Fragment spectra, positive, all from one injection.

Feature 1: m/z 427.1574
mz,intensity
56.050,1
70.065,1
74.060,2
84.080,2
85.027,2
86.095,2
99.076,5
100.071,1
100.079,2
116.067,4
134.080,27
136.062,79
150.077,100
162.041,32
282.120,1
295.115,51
Peaks explained: 162.041 C6H4N5O+, 150.077 C6H8N5+, 136.062 C5H6N5+, 134.080 C5H12NO3+. Ion C16H23N6O8+, likely [M+H]+ of C16H22N6O8; structure open. Class: Purine nucleosides. Estimated probability 0.97. Observed at 506 s.
Ranked candidates for C16H22N6O8 [M+H]+: COC(=O)C(NC(=O)Nc1ncnc2c1ncn2C1OC(CO)C(O)C1O)C(C)O (in silico) (0.15); CCC(O)C(NC(=O)Nc1ncnc2c1ncn2C1OC(CO)C(O)C1O)C(=O)O (0.06); CC(O)C(C(=O)O)N(C)C(=O)Nc1ncnc2c1ncn2C1OC(CO)C(O)C1O (in silico) (0.03); none of these (0.76)

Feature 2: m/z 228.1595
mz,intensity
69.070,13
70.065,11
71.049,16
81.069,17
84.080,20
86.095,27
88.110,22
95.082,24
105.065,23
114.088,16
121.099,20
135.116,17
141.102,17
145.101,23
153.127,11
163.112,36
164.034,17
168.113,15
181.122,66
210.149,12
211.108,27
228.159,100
Peaks explained: 181.122 C11H17O2+, 163.112 C11H15O+, 145.101 C11H13+, 135.116 C10H15+, 86.095 C5H12N+, 84.080 C5H10N+. The ion is C12H22NO3+. Estimated probability 0.98. Observed at 519 s.

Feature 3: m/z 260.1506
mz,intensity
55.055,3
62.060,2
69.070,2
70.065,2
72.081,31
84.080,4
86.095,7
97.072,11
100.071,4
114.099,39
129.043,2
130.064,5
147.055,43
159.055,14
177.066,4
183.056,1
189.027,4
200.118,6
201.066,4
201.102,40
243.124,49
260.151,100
Assigned ions: 243.124 C13H15N4O+, 201.102 C12H13N2O+, 159.055 C9H7N2O+, 147.055 C8H7N2O+, 86.095 C5H12N+, 72.081 C4H10N+. Ion C13H18N5O+, likely [M+H]+ of C13H17N5O; structure open. Class: Diazanaphthalenes. Estimated probability 0.97. Observed at 506 s.
Ranked candidates for C13H17N5O [M+H]+: 2-[4-(4-oxoquinazolin-3-yl)butyl]guanidine, NC(N)=NCCCCn1cnc2ccccc2c1=O (0.37); none of these (0.63)

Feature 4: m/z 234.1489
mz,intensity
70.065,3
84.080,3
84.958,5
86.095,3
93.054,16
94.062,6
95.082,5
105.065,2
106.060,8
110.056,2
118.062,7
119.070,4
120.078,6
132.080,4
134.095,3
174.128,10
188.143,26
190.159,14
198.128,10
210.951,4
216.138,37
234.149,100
Assigned ions: 216.138 C14H18NO+, 198.128 C14H16N+, 190.159 C13H20N+, 188.143 C13H18N+, 174.128 C12H16N+, 132.080 C9H10N+. The ion is C14H20NO2+. Estimated probability 0.99. Observed at 530 s.

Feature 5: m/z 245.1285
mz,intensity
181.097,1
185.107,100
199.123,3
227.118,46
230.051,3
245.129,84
Fragment formulas: 227.118 C14H15N2O+, 185.107 C12H13N2+. Ion C14H17N2O2+, likely [M+H]+ of C14H16N2O2; structure open. Estimated probability 0.98. Observed at 509 s.

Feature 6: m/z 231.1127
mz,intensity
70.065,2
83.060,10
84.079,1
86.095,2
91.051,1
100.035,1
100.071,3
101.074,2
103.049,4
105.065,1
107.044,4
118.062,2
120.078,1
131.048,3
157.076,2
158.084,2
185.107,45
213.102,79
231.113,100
Peaks explained: 213.102 C13H13N2O+, 185.107 C12H13N2+, 103.049 C3H7N2O2+, 83.060 C4H7N2+. The ion is C13H15N2O2+. Estimated probability 1.00. Observed at 511 s.

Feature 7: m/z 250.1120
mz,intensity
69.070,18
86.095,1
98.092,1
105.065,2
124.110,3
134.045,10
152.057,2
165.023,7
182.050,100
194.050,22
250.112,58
Peaks explained: 194.050 C7H8N5S+, 182.050 C6H8N5S+, 165.023 C6H5N4S+, 134.045 C5H4N5+, 69.070 C5H9+. Ion C11H16N5S+, likely [M+H]+ of C11H15N5S; structure open. Estimated probability 0.98. Observed at 551 s.
Ranked candidates for C11H15N5S [M+H]+: N-(3-methylbut-2-enyl)-2-methylsulfanyl-7H-purin-6-amine, CSc1nc(NCC=C(C)C)c2[nH]cnc2n1 (0.37); none of these (0.63)

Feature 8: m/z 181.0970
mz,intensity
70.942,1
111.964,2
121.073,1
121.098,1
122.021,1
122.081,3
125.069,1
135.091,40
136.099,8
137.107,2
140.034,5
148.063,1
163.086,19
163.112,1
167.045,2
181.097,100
The ion is C9H13N2O2+. Estimated probability 0.99. Observed at 517 s.

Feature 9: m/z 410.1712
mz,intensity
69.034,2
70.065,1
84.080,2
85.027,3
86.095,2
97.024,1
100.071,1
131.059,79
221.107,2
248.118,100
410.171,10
Fragment formulas: 248.118 C16H14N3+, 131.059 C8H7N2+. Ion C22H24N3O5+; neutral C22H23N3O5, RDBE 13; structure open. Observed at 543 s.

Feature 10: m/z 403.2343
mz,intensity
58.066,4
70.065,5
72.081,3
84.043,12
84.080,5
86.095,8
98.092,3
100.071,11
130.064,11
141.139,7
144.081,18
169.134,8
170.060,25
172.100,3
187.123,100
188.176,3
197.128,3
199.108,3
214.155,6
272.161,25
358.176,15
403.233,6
Peaks explained: 187.123 C12H15N2+, 170.060 C11H8NO+. Ion C21H31N4O4+, likely [M+H]+ of C21H30N4O4; structure open. Class: Carboxylic acids and derivatives. Estimated probability 0.98. Observed at 524 s.
Ranked candidates for C21H30N4O4 [M+H]+: CC(C)CC(NC(=O)C(Cc1c[nH]c2ccccc12)N(C)C)C(=O)NCC(=O)O (in silico) (0.12); none of these (0.88)

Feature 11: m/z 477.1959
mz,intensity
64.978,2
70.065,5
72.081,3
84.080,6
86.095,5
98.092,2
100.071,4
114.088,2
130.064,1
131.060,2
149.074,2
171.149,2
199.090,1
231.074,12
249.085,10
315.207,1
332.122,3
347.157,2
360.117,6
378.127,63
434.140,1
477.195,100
Fragments: 249.085 C10H14N2NaO4+, 231.074 C10H12N2NaO3+, 84.080 C5H10N+. Ion C20H30N4NaO8+, likely [M+Na]+ of C20H30N4O8; structure open. Class: Polypeptides. Estimated probability 0.92. Observed at 521 s.
Ranked candidates for C20H30N4O8 [M+Na]+: CC(C)C(NC(=O)C(CCC(=O)O)NC(=O)C1CCCN1C(=O)C1CCC(=O)N1)C(=O)O (in silico) (0.15); none of these (0.85)

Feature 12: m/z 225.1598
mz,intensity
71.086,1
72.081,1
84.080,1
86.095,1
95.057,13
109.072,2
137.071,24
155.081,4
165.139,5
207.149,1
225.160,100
Fragment formulas: 165.139 C10H17N2+, 155.081 C7H11N2O2+, 137.071 C7H9N2O+. Ion C12H21N2O2+, likely [M+H]+ of C12H20N2O2; structure open. Estimated probability 0.92. Observed at 528 s.
Ranked candidates for C12H20N2O2 [M+H]+: 4-methoxy-5-methyl-1-(1-methylimidazol-2-yl)hexan-3-one, COC(C(=O)CCc1nccn1C)C(C)C (0.12); none of these (0.88)

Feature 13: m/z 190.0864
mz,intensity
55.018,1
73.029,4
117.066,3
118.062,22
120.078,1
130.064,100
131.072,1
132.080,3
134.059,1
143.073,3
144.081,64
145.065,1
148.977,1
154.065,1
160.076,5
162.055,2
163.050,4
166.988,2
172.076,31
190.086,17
Fragments: 144.081 C10H10N+, 130.064 C9H8N+. Ion C11H12NO2+, likely [M+H]+ of C11H11NO2; structure open. Class: Indoles and derivatives. Estimated probability 0.91. Observed at 535 s.
Ranked candidates for C11H11NO2 [M+H]+: 2-hydroxy-3-(1H-indol-3-yl)propanal, O=CC(O)Cc1c[nH]c2ccccc12 (0.13); 2-hydroxy-3-(1H-indol-2-yl)propanal, O=CC(O)Cc1cc2ccccc2[nH]1 (0.05); none of these (0.82)

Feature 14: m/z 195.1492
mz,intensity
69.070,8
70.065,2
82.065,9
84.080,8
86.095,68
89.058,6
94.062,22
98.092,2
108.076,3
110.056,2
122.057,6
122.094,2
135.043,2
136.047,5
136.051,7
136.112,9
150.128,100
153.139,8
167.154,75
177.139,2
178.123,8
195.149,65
Fragment formulas: 167.154 C10H19N2+, 150.128 C10H16N+. The ion is C11H19N2O+. Estimated probability 0.97. Observed at 527 s.

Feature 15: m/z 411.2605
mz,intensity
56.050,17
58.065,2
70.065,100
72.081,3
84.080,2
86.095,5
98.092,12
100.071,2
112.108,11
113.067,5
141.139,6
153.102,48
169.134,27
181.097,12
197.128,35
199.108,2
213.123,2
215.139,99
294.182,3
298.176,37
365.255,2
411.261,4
Assigned ions: 215.139 C10H19N2O3+, 197.128 C10H17N2O2+, 169.134 C9H17N2O+, 153.102 C8H13N2O+, 70.065 C4H8N+, 56.050 C3H6N+. Ion C20H35N4O5+, likely [M+H]+ of C20H34N4O5; structure open. Estimated probability 0.98. Observed at 531 s.

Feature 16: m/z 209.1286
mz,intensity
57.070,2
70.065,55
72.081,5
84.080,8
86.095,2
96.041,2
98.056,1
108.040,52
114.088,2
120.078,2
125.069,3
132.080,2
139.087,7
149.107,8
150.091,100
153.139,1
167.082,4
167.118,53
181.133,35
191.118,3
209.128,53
Assigned ions: 167.118 C9H15N2O+, 150.091 C9H12NO+, 70.065 C4H8N+. The ion is C11H17N2O2+. Estimated probability 0.97. Observed at 530 s.

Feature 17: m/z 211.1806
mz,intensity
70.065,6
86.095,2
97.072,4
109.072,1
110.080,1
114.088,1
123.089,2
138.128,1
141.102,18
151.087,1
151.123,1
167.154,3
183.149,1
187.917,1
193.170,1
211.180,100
Main product ions: 193.170 C12H21N2+, 183.149 C10H19N2O+, 167.154 C10H19N2+, 141.102 C7H13N2O+, 86.095 C5H12N+, 70.065 C4H8N+. The ion is C12H23N2O+. Estimated probability 0.92. Observed at 535 s.

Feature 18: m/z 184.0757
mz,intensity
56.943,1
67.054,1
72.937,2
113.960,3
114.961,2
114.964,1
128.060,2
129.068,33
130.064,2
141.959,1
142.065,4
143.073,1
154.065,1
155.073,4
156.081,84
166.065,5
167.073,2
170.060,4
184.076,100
Fragment formulas: 170.060 C11H8NO+, 166.065 C12H8N+, 156.081 C11H10N+, 142.065 C10H8N+. The ion is C12H10NO+. Estimated probability 1.00. Observed at 540 s.

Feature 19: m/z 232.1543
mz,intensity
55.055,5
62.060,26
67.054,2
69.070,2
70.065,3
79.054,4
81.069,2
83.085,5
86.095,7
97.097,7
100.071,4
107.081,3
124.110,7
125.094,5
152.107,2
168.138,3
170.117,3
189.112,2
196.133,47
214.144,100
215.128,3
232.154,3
Peaks explained: 214.144 C11H20NO3+, 196.133 C11H18NO2+. The ion is C11H22NO4+. Estimated probability 1.00. Observed at 541 s.

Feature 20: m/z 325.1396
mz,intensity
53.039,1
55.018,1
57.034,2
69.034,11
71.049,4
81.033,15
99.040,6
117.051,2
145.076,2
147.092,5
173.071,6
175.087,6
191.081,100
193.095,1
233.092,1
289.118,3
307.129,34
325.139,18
Peaks explained: 191.081 C10H11N2O2+, 173.071 C10H9N2O+, 81.033 C5H5O+, 69.034 C4H5O+. [M+H]+ of C15H20N2O6: Quinoxalinedione + 2Methyl +, Cc1cc2[nH]c(=O)c(=O)n(CC(O)C(O)C(O)CO)c2cc1C, or an isomer much like it. Class: Diazanaphthalenes. Estimated probability 0.93. Observed at 523 s.
Ranked candidates for C15H20N2O6 [M+H]+: Quinoxalinedione + 2Methyl +, Cc1cc2[nH]c(=O)c(=O)n(CC(O)C(O)C(O)CO)c2cc1C (0.42); none of these (0.58)

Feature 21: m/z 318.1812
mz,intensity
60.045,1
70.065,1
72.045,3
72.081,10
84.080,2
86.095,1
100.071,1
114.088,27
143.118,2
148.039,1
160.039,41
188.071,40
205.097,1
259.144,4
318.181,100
Peaks explained: 188.071 C11H10NO2+, 160.039 C9H6NO2+. Ion C17H24N3O3+, likely [M+H]+ of C17H23N3O3; structure open. Class: Isoindoles and derivatives. Estimated probability 0.95. Observed at 510 s.
Ranked candidates for C17H23N3O3 [M+H]+: CC(=O)NCCCCNCCCN1C(=O)c2ccccc2C1=O (in silico) (0.19); none of these (0.81)

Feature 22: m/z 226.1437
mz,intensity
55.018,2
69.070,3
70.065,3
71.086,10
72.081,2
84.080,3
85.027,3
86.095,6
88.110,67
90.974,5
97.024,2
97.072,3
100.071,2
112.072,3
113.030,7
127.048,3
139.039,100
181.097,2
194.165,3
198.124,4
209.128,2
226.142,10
Main product ions: 139.039 C7H7O3+, 71.086 C5H11+. The ion is C12H20NO3+. Estimated probability 0.96. Observed at 516 s.

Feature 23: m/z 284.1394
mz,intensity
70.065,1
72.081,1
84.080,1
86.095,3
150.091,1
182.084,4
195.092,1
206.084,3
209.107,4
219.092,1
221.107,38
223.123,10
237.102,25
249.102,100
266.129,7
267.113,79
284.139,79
Ion C16H18N3O2+, likely [M+H]+ of C16H17N3O2; structure open. Estimated probability 0.94. Observed at 518 s.

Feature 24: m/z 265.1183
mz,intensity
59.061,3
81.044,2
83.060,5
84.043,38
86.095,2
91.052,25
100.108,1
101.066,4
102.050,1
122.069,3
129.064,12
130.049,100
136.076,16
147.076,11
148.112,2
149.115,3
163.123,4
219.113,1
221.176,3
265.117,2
Peaks explained: 136.076 C8H10NO+, 130.049 C5H8NO3+, 84.043 C4H6NO+. Putatively Phenylacetylglutamine (C13H16N2O4, [M+H]+): N=C(O)CCC(N=C(O)Cc1ccccc1)C(=O)O. Observed at 506 s.

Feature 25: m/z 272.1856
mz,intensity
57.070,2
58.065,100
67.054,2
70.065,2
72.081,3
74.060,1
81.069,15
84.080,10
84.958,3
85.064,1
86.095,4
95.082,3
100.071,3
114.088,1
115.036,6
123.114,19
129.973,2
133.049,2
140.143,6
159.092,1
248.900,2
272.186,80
Main product ions: 140.143 C9H18N+, 84.080 C5H10N+, 81.069 C6H9+, 58.065 C3H8N+. Ion C14H26NO4+, likely [M+H]+ of C14H25NO4; structure open. Class: Fatty Acyls. Estimated probability 0.96. Observed at 509 s.
Ranked candidates for C14H25NO4 [M+H]+: COC(=O)CCC(=O)OC1CC(C)(C)NC(C)(C)C1 (0.25); CC1(C)CC(OC(=O)CCCC(=O)O)CC(C)(C)N1 (0.23); CC(CC(=O)OC1CC(C)(C)NC(C)(C)C1)C(=O)O (0.04); none of these (0.48)

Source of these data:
Organism: Caenorhabditis elegans
Mass spectrometer: Q Exactive HF
Study design: Comparative metabolomics of C. elegans mutants lacking lysosome-related organelles (glo-1) or carboxylesterases (cest genes) against wild type, to find which modular ascarosides and glucosides depend on them. Worm body (endo) and spent medium (exo) extracts were analysed.
Run details: material: spent medium (exo-metabolome); method: positive ion mode; genotype: cest-33 mutant
Data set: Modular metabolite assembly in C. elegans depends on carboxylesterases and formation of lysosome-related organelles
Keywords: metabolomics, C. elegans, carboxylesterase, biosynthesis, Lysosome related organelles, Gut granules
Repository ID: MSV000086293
